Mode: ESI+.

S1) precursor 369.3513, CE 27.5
57.070(6) C4H9+
69.070(5) C5H9+
71.086(7) C5H11+
81.070(14) C6H9+
83.086(10) C6H11+
91.950(10)
95.086(20) C7H11+
97.102(8) C7H13+
107.086(9) C8H11+
109.102(21) C8H13+
111.117(6) C8H15+
121.101(8) C9H13+
123.118(10) C9H15+
133.102(6) C10H13+
135.117(20) C10H15+
147.117(33) C11H15+
149.133(15) C11H17+
161.133(28) C12H17+
163.148(7) C12H19+
175.149(14) C13H19+
189.164(9) C14H21+
201.164(6) C15H21+
203.180(7) C15H23+
215.180(10) C16H23+
243.211(10) C18H27+
259.242(7) C19H31+
287.273(7) C21H35+ loss of C6H10
369.353(100) C27H45+ precursor
Annotation: The ion is C27H45+. Class: Steroids and steroid derivatives. Estimated probability 1.00. RT = 22.0 min

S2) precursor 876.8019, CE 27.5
67.055(10) C5H7+
69.070(18) C5H9+
71.086(21) C5H11+
81.071(21) C6H9+
83.086(21) C6H11+
85.102(15) C6H13+
91.950(9)
95.086(29) C7H11+
97.102(20) C7H13+
103.124(6)
109.102(16) C8H13+
111.118(14) C8H15+
121.102(15) C9H13+
123.118(14) C9H15+
125.133(5) C9H17+
135.118(16) C10H15+
195.178(5)
239.238(5) C16H31O+
265.254(23) C18H33O+
457.085(6)
471.907(6)
577.521(100) C37H69O4+
603.538(55) C39H71O4+
Annotation: Level 3: TG 52:2 | C55H102O6 | [M+NH4]+. RT = 22.1 min

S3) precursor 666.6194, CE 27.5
57.070(4) C4H9+
69.070(5) C5H9+
71.086(5) C5H11+
81.070(7) C6H9+
83.086(8) C6H11+
91.953(14)
95.086(14) C7H11+
109.102(16) C8H13+
125.134(5) C9H17+
135.117(23) C10H15+
147.117(29) C11H15+
149.133(8) C11H17+
161.133(20) C12H17+
175.149(14) C13H19+
189.164(6) C14H21+
203.180(7) C15H23+
215.181(6) C16H23+
221.932(5)
229.195(6) C17H25+
233.228(8) C17H29+
243.212(15) C18H27+
247.243(8) C18H31+
259.243(8) C19H31+
292.040(6)
297.690(6)
369.352(100) C27H45+
541.445(5)
Annotation: Lipid: CE 18:2 (C45H76O2, [M+NH4]+). RT = 22.3 min

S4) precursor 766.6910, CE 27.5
57.071(33) C4H9+
63.982(31)
69.070(33) C5H9+
71.086(61) C5H11+
91.949(91)
91.955(72)
95.086(50) C7H11+
109.102(71) C8H13+
202.766(43)
243.896(40)
467.412(83) C29H55O4+
521.459(100) C33H61O4+
549.487(63) C35H65O4+
Annotation: [M+NH4]+ of TG 44:1, C47H88O6 (rule-based lipid annotation). Only the total of carbons and double bonds is known. RT = 22.4 min

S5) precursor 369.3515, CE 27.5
71.086(5) C5H11+
81.070(14) C6H9+
83.086(8) C6H11+
95.086(17) C7H11+
97.102(6) C7H13+
107.086(5) C8H11+
109.102(19) C8H13+
111.117(6) C8H15+
121.102(8) C9H13+
123.117(9) C9H15+
133.102(7) C10H13+
135.117(20) C10H15+
147.117(29) C11H15+
149.133(13) C11H17+
161.133(25) C12H17+
163.149(8) C12H19+
175.149(13) C13H19+
189.164(7) C14H21+
201.164(5) C15H21+
203.180(7) C15H23+
215.180(10) C16H23+
233.227(5) C17H29+
243.212(9) C18H27+
257.227(5) C19H29+
259.243(7) C19H31+
273.258(6) C20H33+ loss of C7H12
287.274(6) C21H35+ loss of C6H10
369.353(100) C27H45+ precursor
Annotation: The ion is C27H45+. Class: Steroids and steroid derivatives. Estimated probability 1.00. RT = 22.4 min

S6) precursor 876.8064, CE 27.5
60.999(9)
67.055(13) C5H7+
69.070(20) C5H9+
73.077(10)
81.070(23) C6H9+
83.086(23) C6H11+
91.948(31)
91.954(42)
95.086(22) C7H11+
97.102(24) C7H13+
109.102(14) C8H13+
121.102(12) C9H13+
131.067(11)
149.133(13) C11H17+
187.070(12)
265.256(22)
287.942(11)
331.050(11)
577.521(100) C37H69O4+
603.535(56) C39H71O4+
652.208(13)
Annotation: Level 3: TG 52:2 | C55H102O6 | [M+NH4]+. RT = 22.5 min

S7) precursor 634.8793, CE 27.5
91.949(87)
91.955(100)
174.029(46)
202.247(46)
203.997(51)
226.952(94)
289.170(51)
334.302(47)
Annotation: Not annotated. RT = 22.5 min

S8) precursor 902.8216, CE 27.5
69.070(18) C5H9+
71.086(12) C5H11+
81.070(17) C6H9+
83.086(26) C6H11+
90.864(13)
91.953(43)
95.086(19) C7H11+
97.102(13) C7H13+
109.102(19) C8H13+
121.102(24) C9H13+
135.117(17) C10H15+
138.965(13)
321.241(13)
337.654(12)
498.570(13)
603.537(100) C39H71O4+
Annotation: triacylglycerol; TG 54:3; C57H104O6; [M+NH4]+. RT = 22.6 min

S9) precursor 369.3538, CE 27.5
57.070(5) C4H9+
71.086(4) C5H11+
81.070(10) C6H9+
83.086(7) C6H11+
95.086(13) C7H11+
97.101(5) C7H13+
107.086(5) C8H11+
109.102(14) C8H13+
111.117(5) C8H15+
121.102(6) C9H13+
123.117(9) C9H15+
133.101(6) C10H13+
135.117(17) C10H15+
147.117(29) C11H15+
149.133(12) C11H17+
161.133(24) C12H17+
163.149(5) C12H19+
175.149(8) C13H19+
189.165(7) C14H21+
201.165(5) C15H21+
203.181(5) C15H23+
215.180(10) C16H23+
229.196(4) C17H25+
243.211(10) C18H27+
257.227(6) C19H29+
259.243(6) C19H31+
273.259(4) C20H33+ loss of C7H12
369.353(100) C27H45+ precursor
Annotation: The ion is C27H45+. Class: Steroids and steroid derivatives. Estimated probability 1.00. RT = 22.7 min

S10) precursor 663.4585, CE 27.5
91.951(30)
104.858(7)
131.942(8)
359.177(9)
383.140(9) C22H24O4P+
439.205(23) C26H32O4P+
483.076(9)
495.268(100) C30H40O4P+
551.333(43) C34H48O4P+
607.394(17) C38H56O4P+ loss of C4H8
Annotation: [M+H]+, C42H63O4P, CC(C)(C)c1ccc(OP(=O)(Oc2ccc(C(C)(C)C)cc2C(C)(C)C)Oc2ccc(C(C)(C)C)cc2C(C)(C)C)c(C(C)(C)C)c1, Tris(2,4-di-tert-butylphenyl)phosphate [level 2]. (Organic phosphoric acids and derivatives). RT = 23.0 min

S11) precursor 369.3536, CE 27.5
71.086(5) C5H11+
81.070(12) C6H9+
83.086(8) C6H11+
95.086(15) C7H11+
97.102(7) C7H13+
105.070(5) C8H9+
107.086(5) C8H11+
109.102(15) C8H13+
111.117(5) C8H15+
121.102(7) C9H13+
123.117(7) C9H15+
133.102(5) C10H13+
135.117(19) C10H15+
147.117(27) C11H15+
149.133(10) C11H17+
161.133(21) C12H17+
163.149(5) C12H19+
175.149(9) C13H19+
189.165(7) C14H21+
201.164(6) C15H21+
203.181(6) C15H23+
215.180(8) C16H23+
229.196(5) C17H25+
233.228(6) C17H29+
243.213(7) C18H27+
257.227(4) C19H29+
259.243(8) C19H31+
369.353(100) C27H45+ precursor
Annotation: The ion is C27H45+. Class: Steroids and steroid derivatives. Estimated probability 1.00. RT = 23.1 min

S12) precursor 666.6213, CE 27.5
91.953(53)
161.134(25) C12H17+
182.881(17)
184.091(17)
226.864(17)
229.048(19)
259.246(21)
369.352(100) C27H45+
638.711(17)
Annotation: Lipid: CE 18:2 (C45H76O2, [M+NH4]+). RT = 23.4 min

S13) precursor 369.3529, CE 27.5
71.086(6) C5H11+
81.070(8) C6H9+
83.086(7) C6H11+
91.953(8)
93.070(5) C7H9+
95.086(16) C7H11+
97.101(6) C7H13+
107.086(6) C8H11+
109.101(12) C8H13+
119.086(4) C9H11+
121.102(8) C9H13+
123.117(8) C9H15+
133.102(7) C10H13+
135.117(19) C10H15+
147.117(28) C11H15+
149.133(9) C11H17+
161.133(20) C12H17+
163.148(5) C12H19+
175.148(8) C13H19+
189.164(7) C14H21+
201.165(5) C15H21+
203.180(7) C15H23+
215.180(8) C16H23+
229.196(5) C17H25+
243.212(8) C18H27+
259.243(7) C19H31+
287.275(5) C21H35+ loss of C6H10
369.352(100) C27H45+ precursor
Annotation: The ion is C27H45+. Estimated probability 1.00. RT = 23.5 min

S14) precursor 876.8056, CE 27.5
71.086(15) C5H11+
81.070(19) C6H9+
83.086(22) C6H11+
91.950(59)
91.955(27)
95.086(28) C7H11+
97.102(15) C7H13+
105.136(16)
109.102(23) C8H13+
185.152(15)
265.252(17) C18H33O+
388.320(16) C25H42NO2+
433.417(16)
529.841(17)
577.521(100) C37H69O4+
603.534(41) C39H71O4+
636.308(16)
676.182(17)
Annotation: Lipid: TG 52:2 (C55H102O6, [M+NH4]+). RT = 23.6 min

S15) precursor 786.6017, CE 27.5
91.949(46)
184.074(100) C5H15NO4P+
186.068(12)
197.072(14)
238.102(13)
251.119(12)
270.150(17) C17H20NO2+
Annotation: phosphatidylcholine; PC 36:2; C44H84NO8P; [M+H]+. RT = 23.7 min

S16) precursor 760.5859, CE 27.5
55.076(9)
77.925(7)
88.982(9)
91.950(32)
91.956(14)
110.140(9)
111.060(10)
184.074(100) C5H15NO4P+
302.310(9)
366.846(9)
402.112(9)
564.135(9)
616.968(10)
Annotation: Lipid: PC 34:1 (C42H82NO8P, [M+H]+). Only the total of carbons and double bonds is known. RT = 23.7 min

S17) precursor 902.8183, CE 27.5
83.086(14) C6H11+
91.949(21)
91.953(23)
95.086(24) C7H11+
121.102(17) C9H13+
241.861(15)
470.459(15) C29H60NO3+
603.535(100) C39H71O4+
Annotation: Level 3: TG 54:3 | C57H104O6 | [M+NH4]+. Only the total of carbons and double bonds is known. RT = 23.7 min

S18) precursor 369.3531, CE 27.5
57.070(6) C4H9+
69.070(5) C5H9+
81.070(13) C6H9+
83.086(9) C6H11+
95.086(17) C7H11+
97.102(5) C7H13+
107.086(7) C8H11+
109.102(18) C8H13+
111.117(7) C8H15+
121.102(8) C9H13+
123.117(8) C9H15+
133.102(7) C10H13+
135.117(21) C10H15+
147.117(31) C11H15+
149.133(9) C11H17+
161.133(23) C12H17+
163.149(5) C12H19+
175.149(14) C13H19+
179.180(5) C13H23+
189.164(7) C14H21+
203.181(4) C15H23+
215.180(13) C16H23+
229.196(8) C17H25+
243.212(8) C18H27+
257.227(9) C19H29+
259.242(7) C19H31+
273.258(5) C20H33+ loss of C7H12
369.352(100) C27H45+ precursor
Annotation: The ion is C27H45+. Class: Steroids and steroid derivatives. Estimated probability 1.00. RT = 23.9 min

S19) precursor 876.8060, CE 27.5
67.055(14) C5H7+
69.070(26) C5H9+
81.070(23) C6H9+
82.004(14)
83.086(34) C6H11+
91.950(68)
95.086(27) C7H11+
97.102(18) C7H13+
189.229(20)
209.817(17)
212.240(22)
338.875(17)
577.521(100) C37H69O4+
603.534(39) C39H71O4+
Annotation: triacylglycerol; TG 52:2; C55H102O6; [M+NH4]+. RT = 23.9 min

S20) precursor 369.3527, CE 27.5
71.086(5) C5H11+
81.070(12) C6H9+
83.086(9) C6H11+
91.953(5)
95.086(17) C7H11+
97.101(7) C7H13+
107.086(8) C8H11+
109.102(19) C8H13+
111.117(4) C8H15+
119.086(4) C9H11+
121.102(5) C9H13+
123.117(6) C9H15+
133.102(4) C10H13+
135.117(18) C10H15+
147.117(27) C11H15+
149.133(12) C11H17+
159.118(4) C12H15+
161.133(24) C12H17+
163.149(6) C12H19+
175.149(12) C13H19+
189.164(6) C14H21+
215.180(11) C16H23+
229.197(7) C17H25+
243.210(13) C18H27+
257.227(8) C19H29+
259.242(5) C19H31+
287.276(5) C21H35+ loss of C6H10
369.353(100) C27H45+ precursor
Annotation: The ion is C27H45+. Class: Steroids and steroid derivatives. Estimated probability 1.00. RT = 24.2 min

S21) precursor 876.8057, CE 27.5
69.070(21) C5H9+
81.930(25)
91.949(73)
95.086(21) C7H11+
97.102(25) C7H13+
207.196(18)
237.091(21)
405.097(21)
577.522(100) C37H69O4+
603.537(44) C39H71O4+
Annotation: triacylglycerol; TG 52:2; C55H102O6; [M+NH4]+. RT = 24.3 min

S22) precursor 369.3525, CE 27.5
71.086(6) C5H11+
81.070(12) C6H9+
83.086(7) C6H11+
91.950(10)
95.086(16) C7H11+
107.086(6) C8H11+
109.102(17) C8H13+
111.117(6) C8H15+
119.086(5) C9H11+
121.102(9) C9H13+
123.117(9) C9H15+
133.102(7) C10H13+
135.118(22) C10H15+
147.117(37) C11H15+
149.134(8) C11H17+
161.133(19) C12H17+
175.149(9) C13H19+
189.165(6) C14H21+
201.165(4) C15H21+
203.181(6) C15H23+
215.181(9) C16H23+
219.212(5) C16H27+
229.197(5) C17H25+
238.254(4)
243.212(14) C18H27+
259.244(8) C19H31+
287.272(5) C21H35+ loss of C6H10
369.353(100) C27H45+ precursor
Annotation: The ion is C27H45+. Class: Steroids and steroid derivatives. Estimated probability 1.00. RT = 24.6 min

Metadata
Organism: Mus musculus
MS platform: Thermo Q Exactive Orbitrap
Medium: linoleic acid-enriched diet
Material: blood plasma
Treatment: dimethyl fumarate
Run details: chromatography: Reversed phase; Thermo Acclaim C30 (150 x 2.1mm,3um)
Project: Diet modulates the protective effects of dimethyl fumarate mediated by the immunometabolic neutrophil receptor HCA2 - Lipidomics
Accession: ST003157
